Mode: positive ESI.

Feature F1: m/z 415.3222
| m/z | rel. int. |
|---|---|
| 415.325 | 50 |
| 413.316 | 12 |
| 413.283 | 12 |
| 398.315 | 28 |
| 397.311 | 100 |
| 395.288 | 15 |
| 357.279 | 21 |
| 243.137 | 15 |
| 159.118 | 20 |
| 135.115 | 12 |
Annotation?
Composition C27H43O3+; not identified further. Confidence 0.98. RT 345 s.
Assigned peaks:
415.325 C27H43O3+ (precursor)
397.311 C27H41O2+ loss of H2O
357.279 C24H37O2+ loss of C3H6O
243.137 C16H19O2+ loss of C11H24O
159.118 C12H15+

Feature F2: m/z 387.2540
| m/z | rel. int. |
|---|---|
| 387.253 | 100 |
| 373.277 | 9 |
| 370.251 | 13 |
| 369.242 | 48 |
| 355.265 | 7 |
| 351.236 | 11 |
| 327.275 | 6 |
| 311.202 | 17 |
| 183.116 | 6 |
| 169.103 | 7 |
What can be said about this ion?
Composition C24H35O4+; not identified further. Confidence 1.00. RT 347 s.
Assigned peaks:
387.253 C24H35O4+ (precursor)
369.242 C24H33O3+ loss of H2O
351.236 C24H31O2+ loss of 2 H2O
311.202 C21H27O2+ loss of C3H8O2
183.116 C14H15+
169.103 C13H13+

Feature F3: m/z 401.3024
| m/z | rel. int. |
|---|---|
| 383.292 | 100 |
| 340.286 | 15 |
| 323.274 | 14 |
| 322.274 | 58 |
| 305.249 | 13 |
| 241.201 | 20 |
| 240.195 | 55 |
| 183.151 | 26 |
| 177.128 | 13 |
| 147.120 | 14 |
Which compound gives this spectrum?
Formula C21H40N2O5 ([M+H]+), rings plus double bonds: 3. No structure assigned. RT 348 s.
Assigned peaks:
383.292 C21H39N2O4+ loss of H2O
340.286 C20H38NO3+ loss of CH3NO2
322.274 C20H36NO2+ loss of CH5NO3
305.249 C20H33O2+ loss of CH8N2O3
240.195 C14H26NO2+ loss of C7H15NO3
183.151 C10H19N2O+
177.128 C12H17O+

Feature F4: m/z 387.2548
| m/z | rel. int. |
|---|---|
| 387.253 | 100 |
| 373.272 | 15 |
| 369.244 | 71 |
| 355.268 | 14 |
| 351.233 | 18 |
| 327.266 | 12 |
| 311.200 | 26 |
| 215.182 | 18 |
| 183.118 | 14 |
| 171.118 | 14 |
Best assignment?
Composition C24H35O4+; not identified further. Confidence 0.91. RT 349 s.
Assigned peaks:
387.253 C24H35O4+ (precursor)
369.244 C24H33O3+ loss of H2O
351.233 C24H31O2+ loss of 2 H2O
311.200 C21H27O2+ loss of C3H8O2
183.118 C14H15+
171.118 C13H15+
Candidates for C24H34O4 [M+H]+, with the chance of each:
12alpha-hydroxy-3-oxochola-4,6-dien-24-oate, CC(CCC(=O)O)C1CCC2C3C=CC4=CC(=O)CCC4(C)C3CC(O)C12C 0.10
CC12CCC(=O)CC1(O)C1CC1C1C2CCC2(C)C1C1CC1C21CCC(O)O1 0.06
3,12-Dioxo-5beta-chol-14-en-24-oic Acid, CC(CCC(=O)O)C1CC=C2C3CCC4CC(=O)CCC4(C)C3CC(=O)C21C 0.04
none of these 0.80

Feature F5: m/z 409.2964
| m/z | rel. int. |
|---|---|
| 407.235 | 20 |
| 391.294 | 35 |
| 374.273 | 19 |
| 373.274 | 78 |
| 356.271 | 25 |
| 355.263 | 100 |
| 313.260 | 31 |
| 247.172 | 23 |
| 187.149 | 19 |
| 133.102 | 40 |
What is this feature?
Composition C24H41O5+; not identified further. Likely class: Steroids and steroid derivatives. Confidence 0.99. RT 350 s.
Assigned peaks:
373.274 C24H37O3+ loss of 2 H2O
355.263 C24H35O2+ loss of 3 H2O
247.172 C16H23O2+ loss of C8H18O3
187.149 C14H19+
133.102 C10H13+

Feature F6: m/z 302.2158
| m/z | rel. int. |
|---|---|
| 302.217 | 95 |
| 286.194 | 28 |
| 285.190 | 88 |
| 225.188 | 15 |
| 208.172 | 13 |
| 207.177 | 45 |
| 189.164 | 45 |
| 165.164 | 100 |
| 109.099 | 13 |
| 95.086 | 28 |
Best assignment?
Composition C16H32NO2S+; not identified further. Confidence 0.97. RT 356 s.
Assigned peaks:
302.217 C16H32NO2S+ (precursor)
285.190 C16H29O2S+ loss of NH3
207.177 C14H23O+ loss of C2H9NOS
189.164 C14H21+ loss of C2H11NO2S
165.164 C12H21+ loss of C4H11NO2S
95.086 C7H11+

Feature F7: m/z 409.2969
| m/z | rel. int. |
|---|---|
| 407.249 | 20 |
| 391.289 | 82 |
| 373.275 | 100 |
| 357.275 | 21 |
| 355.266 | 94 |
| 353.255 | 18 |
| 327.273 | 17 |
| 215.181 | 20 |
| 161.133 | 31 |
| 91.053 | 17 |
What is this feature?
Composition C24H41O5+; not identified further. Confidence 0.99. RT 356 s.
Assigned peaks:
391.289 C24H39O4+ loss of H2O
373.275 C24H37O3+ loss of 2 H2O
355.266 C24H35O2+ loss of 3 H2O
215.181 C16H23+ loss of C8H18O5
161.133 C12H17+
91.053 C7H7+
Candidates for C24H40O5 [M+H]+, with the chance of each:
cholic acid, CC(CCC(=O)O)C1CCC2C3C(O)CC4CC(O)CCC4(C)C3CC(O)C12C 0.07
Muricholic acid, CC(CCC(=O)O)C1CCC2C3C(O)C(O)C4CC(O)CCC4(C)C3CCC12C 0.07
none of these 0.86

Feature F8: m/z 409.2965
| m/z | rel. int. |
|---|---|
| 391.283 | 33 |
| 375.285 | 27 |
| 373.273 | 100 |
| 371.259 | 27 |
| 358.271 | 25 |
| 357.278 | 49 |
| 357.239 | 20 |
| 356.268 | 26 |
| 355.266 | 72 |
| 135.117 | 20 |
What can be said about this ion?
Likely formula C24H40O5 ([M+H]+, ion C24H41O5+). Confidence 0.92. RT 357 s.
Assigned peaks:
391.283 C24H39O4+ loss of H2O
373.273 C24H37O3+ loss of 2 H2O
355.266 C24H35O2+ loss of 3 H2O
135.117 C10H15+
Candidates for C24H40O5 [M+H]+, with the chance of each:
3alpha,11beta,12beta-Trihydroxy-5beta-cholan-24-oic Acid, CC(CCC(=O)O)C1CCC2C3CCC4CC(O)CCC4(C)C3C(O)C(O)C12C 0.06
cholic acid, CC(CCC(=O)O)C1CCC2C3C(O)CC4CC(O)CCC4(C)C3CC(O)C12C 0.05
1beta,3alpha,7alpha-Trihydroxy-5beta-cholan-24-oic Acid, CC(CCC(=O)O)C1CCC2C3C(O)CC4CC(O)CC(O)C4(C)C3CCC12C 0.03
6a,12a-Dihydroxylithocholic acid, CC(CCC(=O)O)C1CCC2C3CC(O)C4CC(O)CCC4(C)C3CC(O)C12C 0.03
none of these 0.83

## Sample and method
Organism: Mus musculus
Instrument: maXis
Sample metadata: material: feces; strain: C57Bl/6; time: 6 months; extract: ethanol-water (9:1); antibiotics: none; treatment: high-fat diet; method: reverse phase C18, ESI positive, maXis Impact HD; genotype: Cd8a knockout; health: NASH, obesity, CD8KO
Data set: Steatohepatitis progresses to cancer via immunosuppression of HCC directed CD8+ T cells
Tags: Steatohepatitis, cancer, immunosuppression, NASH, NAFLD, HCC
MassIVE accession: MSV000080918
